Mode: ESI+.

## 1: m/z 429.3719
Tall [> 50 %]: [165.091 [C10H13O2+],429.371 [precursor]]
Medium [15–50 %]: [57.070 [C4H9+],149.096 [C10H13O+],163.111 [C11H15O+]]
Short [≤ 15 %]: [67.054 [C5H7+],71.085 [C5H11+],81.070 [C6H9+],83.085 [C6H11+],85.101 [C6H13+],95.085 [C7H11+],107.085 [C8H11+],109.101 [C8H13+],137.096 [C9H13O+],159.116,175.112 [C12H15O+],177.091 [C11H13O2+],191.106 [C12H15O2+],205.122 [C13H17O2+],219.138 [C14H19O2+],261.184,289.217 [C19H29O2+]]
Call: Ion formula C29H49O2+; adduct and structure open. Class: Prenol lipids. It comes off at 10.0 min.
Possible structures for C29H48O2 [M+H]+ (probability): 26% Cc1c(C)c2c(c(C)c1O)CCC(C)(C=CCC(C)CCCC(C)CCCC(C)C)O2; 74% something else

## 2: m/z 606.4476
Tall [> 50 %]: [86.096 [C5H12N+],104.107 [C5H14NO+],184.073 [C5H15NO4P+]]
Medium [15–50 %]: [60.081 [C3H10N+],125.000 [C2H6O4P+],606.446 [precursor]]
Short [≤ 15 %]: [67.054 [C5H7+],70.065 [C4H8N+],71.073,72.080,75.047,95.086,141.079,181.887,182.080,213.021,263.048,270.132,588.436 [C32H63NO6P+]]
Call: Lipid: LPC 24:1 (C32H64NO7P, [M+H]+). It comes off at 9.1 min.

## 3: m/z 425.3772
Tall [> 50 %]: [81.070 [C6H9+],95.085 [C7H11+]]
Medium [15–50 %]: [69.070 [C5H9+],93.070 [C7H9+],105.070 [C8H9+],107.086 [C8H11+],109.101 [C8H13+],121.101 [C9H13+],123.117 [C9H15+],135.117 [C10H15+],147.116 [C11H15+],167.070,425.381 [precursor]]
Short [≤ 15 %]: [55.054 [C4H7+],79.054 [C6H7+],97.101 [C7H13+],119.085 [C9H11+],133.101 [C10H13+],144.081,149.132 [C11H17+],161.132 [C12H17+],217.194 [C16H25+]]
Call: Ion formula C30H49O+; adduct and structure open. It comes off at 9.3 min.

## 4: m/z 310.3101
Tall [> 50 %]: [310.310 [precursor]]
Medium [15–50 %]: [72.081 [C4H10N+]]
Short [≤ 15 %]: [55.054 [C4H7+],57.070 [C4H9+],71.085 [C5H11+],72.044 [C3H6NO+],101.060,121.028,123.850,128.107 [C7H14NO+],142.122 [C8H16NO+]]
Call: Ion formula C20H40NO+; adduct and structure open. Class: Pyrrolidines. It comes off at 9.1 min.

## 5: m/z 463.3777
Tall [> 50 %]: [165.091 [C10H13O2+],427.357 [C29H47O2+]]
Medium [15–50 %]: [69.070 [C5H9+],81.070 [C6H9+]]
Short [≤ 15 %]: [55.054 [C4H7+],57.070 [C4H9+],71.086 [C5H11+],83.085 [C6H11+],95.085 [C7H11+],109.101 [C8H13+],111.117 [C8H15+],137.096 [C9H13O+],149.096 [C10H13O+],164.083 [C10H12O2+•],166.094,167.071 [C9H11O3+],177.091 [C11H13O2+],191.106 [C12H15O2+],205.123 [C13H17O2+],345.279 [C23H37O2+],444.356,445.365 [C29H49O3+]]
Call: Ion formula C29H51O4+; adduct and structure open. Class: Prenol lipids. It comes off at 8.5 min.

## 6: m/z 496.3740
Tall [> 50 %]: [98.984 [H4O4P+],155.011 [C3H8O5P+]]
Medium [15–50 %]: [173.021 [C3H10O6P+]]
Short [≤ 15 %]: [55.055 [C4H7+],57.034 [C3H5O+],57.070 [C4H9+],62.060 [C2H8NO+],67.054 [C5H7+],69.070 [C5H9+],70.065 [C4H8N+],71.086 [C5H11+],75.044 [C3H7O2+],81.070 [C6H9+],83.086 [C6H11+],86.097,95.086 [C7H11+],97.101 [C7H13+],104.108,109.101 [C8H13+],156.014,229.047,453.334]
Call: Ion formula C25H55NO6P+; adduct and structure open. Class: Glycerophospholipids. It comes off at 8.8 min.

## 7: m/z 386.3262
Tall [> 50 %]: [60.045 [C2H6NO+],326.305 [C20H40NO2+]]
Medium [15–50 %]: [67.054 [C5H7+],70.065 [C4H8N+],81.070 [C6H9+],95.085 [C7H11+],266.284 [C18H36N+],308.294 [C20H38NO+],368.316 [C22H42NO3+]]
Short [≤ 15 %]: [55.054 [C4H7+],56.050 [C3H6N+],57.070,69.070 [C5H9+],83.085 [C6H11+],84.044,97.101 [C7H13+],105.070 [C8H9+],109.101 [C8H13+],123.117,254.284,284.296 [C18H38NO+],326.265]
Call: Ion formula C22H44NO4+; adduct and structure open. Class: Carboxylic acids and derivatives. It comes off at 8.5 min.

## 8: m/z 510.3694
Tall [> 50 %]: [142.026 [C2H9NO4P+]]
Medium [15–50 %]: [57.070 [C4H9+],70.065 [C4H8N+],71.086 [C5H11+],81.070 [C6H9+],95.086 [C7H11+],104.107 [C5H14NO+],109.101 [C8H13+],313.273,339.289,369.350 [C27H45+]]
Short [≤ 15 %]: [67.054 [C5H7+],69.070 [C5H9+],83.086 [C6H11+],86.096 [C5H12N+],93.069 [C7H9+],98.984 [H4O4P+],123.117 [C9H15+],135.117 [C10H15+],147.117 [C11H15+],161.133 [C12H17+],510.368 [precursor]]
Call: Ion formula C29H53NO4P+; adduct and structure open. It comes off at 8.6 min.

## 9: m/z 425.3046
Tall [> 50 %]: [81.070 [C6H9+],95.085 [C7H11+]]
Medium [15–50 %]: [55.054 [C4H7+],67.054 [C5H7+],69.070 [C5H9+],93.070 [C7H9+],105.070 [C8H9+],107.085 [C8H11+],109.101 [C8H13+],121.101 [C9H13+],123.117 [C9H15+],135.117 [C10H15+],149.132 [C11H17+],167.070 [C9H11O3+]]
Short [≤ 15 %]: [79.054 [C6H7+],83.085 [C6H11+],119.086 [C9H11+],133.101 [C10H13+],137.132 [C10H17+],144.081,147.116 [C11H15+],177.164 [C13H21+]]
Call: C28H41O3+; most likely C28H40O3 as [M+H]+. No structure assigned. Class: Prenol lipids. It comes off at 9.3 min.
Possible structures for C28H40O3 [M+H]+ (probability): 45% COC1=CC(=O)C(C)=C(CC=C(C)CCC=C(C)CCC=C(C)CCC=C(C)C)C1=O; 3% COC1=CC(=O)C(CC=C(C)CCC=C(C)CCC=C(C)CCC=C(C)C)=C(C)C1=O (in silico); 52% something else

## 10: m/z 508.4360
Tall [> 50 %]: [165.091 [C10H13O2+],427.357 [C29H47O2+]]
Medium [15–50 %]: [69.070 [C5H9+],104.107]
Short [≤ 15 %]: [55.054 [C4H7+],57.070 [C4H9+],70.065,81.070 [C6H9+],83.085 [C6H11+],86.096,95.085 [C7H11+],97.101 [C7H13+],107.085 [C8H11+],109.101 [C8H13+],125.000,137.096 [C9H13O+],144.065,149.096 [C10H13O+],184.073,205.122 [C13H17O2+],337.274 [C21H37O3+],344.721]
Call: Ion formula C31H58NO4+; adduct and structure open. Class: Prenol lipids. It comes off at 8.6 min.

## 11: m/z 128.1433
Tall [> 50 %]: [128.143 [precursor]]
Medium [15–50 %]: [69.070 [C5H9+],72.081 [C4H10N+],82.065]
Short [≤ 15 %]: [55.054 [C4H7+],60.044,70.065 [C4H8N+],100.112 [C6H14N+],124.871]
Call: Ion formula C8H18N+; adduct and structure open. It comes off at 9.9 min.

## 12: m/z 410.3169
Tall [> 50 %]: [151.075 [C9H11O2+]]
Medium [15–50 %]: [69.070 [C5H9+],81.070 [C6H9+],95.085 [C7H11+],109.101 [C8H13+],150.067 [C9H10O2+•],189.091 [C12H13O2+],191.106 [C12H15O2+],410.317 [precursor]]
Short [≤ 15 %]: [67.054 [C5H7+],93.070 [C7H9+],105.070 [C8H9+],107.049 [C7H7O+],107.085 [C8H11+],119.086 [C9H11+],121.101 [C9H13+],122.072,123.080 [C8H11O+],135.080 [C9H11O+],135.116 [C10H15+],203.106 [C13H15O2+],206.130]
Call: The ion is best explained as C28H42O2+. It comes off at 9.4 min.

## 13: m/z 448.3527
Tall [> 50 %]: [151.075 [C9H11O2+],430.343 [C26H44N3O2+]]
Medium [15–50 %]: [150.067 [C9H10O2+•],191.106 [C12H15O2+]]
Short [≤ 15 %]: [55.055 [C4H7+],67.054 [C5H7+],69.070 [C5H9+],93.070 [C7H9+],95.085 [C7H11+],105.070 [C8H9+],109.101 [C8H13+],121.064 [C8H9O+],122.072,123.080 [C8H11O+],135.080 [C9H11O+],138.091 [C8H12NO+],152.082 [C7H10N3O+],166.094,167.070 [C9H11O3+],189.090,412.331 [C26H42N3O+],448.355 [precursor]]
Call: Best formula C26H45N3O3 as [M+H]+; not identified further. It comes off at 8.8 min.

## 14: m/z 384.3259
Tall [> 50 %]: [105.070 [C8H9+]]
Medium [15–50 %]: [55.054 [C4H7+],67.054 [C5H7+],69.070 [C5H9+],81.070 [C6H9+],122.097,264.268,338.341,384.325 [precursor]]
Short [≤ 15 %]: [57.070 [C4H9+],71.085,72.081,79.054 [C6H7+],82.065,83.085 [C6H11+],91.054 [C7H7+],93.070 [C7H9+],95.085 [C7H11+],97.101,100.076 [C5H10NO+],109.101 [C8H13+],306.279]
Call: Tentative: FA 18:2 amide of phenylethylamine (C26H41NO, [M+H]+). Ambiguous: FA 18:2 amide of phenethylamine fits too. It comes off at 8.8 min.

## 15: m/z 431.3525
Tall [> 50 %]: [151.075 [C9H11O2+]]
Medium [15–50 %]: [55.054 [C4H7+],69.070 [C5H9+],81.070 [C6H9+],95.086 [C7H11+],149.096 [C10H13O+],165.091 [C10H13O2+],167.071 [C9H11O3+],191.106 [C12H15O2+]]
Short [≤ 15 %]: [57.070 [C4H9+],67.054 [C5H7+],83.086 [C6H11+],97.101 [C7H13+],109.101 [C8H13+],111.117 [C8H15+],123.080 [C8H11O+],135.081 [C9H11O+],177.091 [C11H13O2+],189.091 [C12H13O2+],205.123,217.122 [C14H17O2+],414.350 [C28H46O2+•]]
Call: Ion formula C28H47O3+; adduct and structure open. It comes off at 8.9 min.

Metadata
Source: Mus musculus
MS platform: Q Exactive
Sample: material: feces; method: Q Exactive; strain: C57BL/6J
Title: Hyperglycemic Gut Antibiotic Resilience
Keywords: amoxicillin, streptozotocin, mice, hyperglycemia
